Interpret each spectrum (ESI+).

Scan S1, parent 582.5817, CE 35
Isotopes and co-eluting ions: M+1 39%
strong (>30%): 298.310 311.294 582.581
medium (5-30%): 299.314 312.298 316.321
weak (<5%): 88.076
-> Formula C37H75NO3 ([M+H]+), rings plus double bonds: 1. No structure assigned. RT = 10.5 min.
Assigned peaks: 88.076 C4H10NO+; 298.310 C19H40NO+; 311.294 C20H39O2+; 316.321 C19H42NO2+; 582.581 C37H76NO3+ (precursor)

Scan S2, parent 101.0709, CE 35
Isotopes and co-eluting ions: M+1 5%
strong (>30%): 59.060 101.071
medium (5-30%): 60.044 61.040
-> The ion is C4H9N2O+. Confidence 1.00. RT = 10.5 min.
Assigned peaks: 59.060 C2H7N2+ (loss of C2H2O); 60.044 C2H6NO+ (loss of C2H3N); 101.071 C4H9N2O+ (precursor)

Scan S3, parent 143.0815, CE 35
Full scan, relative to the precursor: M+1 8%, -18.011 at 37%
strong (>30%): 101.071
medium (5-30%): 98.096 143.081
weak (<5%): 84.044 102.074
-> Likely formula C6H10N2O2 ([M+H]+, ion C6H11N2O2+). Confidence 0.92. RT = 10.5 min.
Ranked candidates for C6H10N2O2 [M+H]+: 22% N-[(Z)-2-acetamidoethenyl]acetamide, CC(=O)NC=CNC(C)=O; 9% CC(=O)N=C(C)NC(C)=O (in silico); 69% not listed
Assigned peaks: 84.044 C4H6NO+ (loss of C2H5NO); 101.071 C4H9N2O+ (loss of C2H2O); 143.081 C6H11N2O2+ (precursor)

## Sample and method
Instrument: Thermo Orbitrap Exploris 480
Sample metadata: run type: pooled QC; material: Urine; chromatography: Reversed phase; ACQUITY UPLC HSS C18 (100 x 2.1mm,1.8um)
Project: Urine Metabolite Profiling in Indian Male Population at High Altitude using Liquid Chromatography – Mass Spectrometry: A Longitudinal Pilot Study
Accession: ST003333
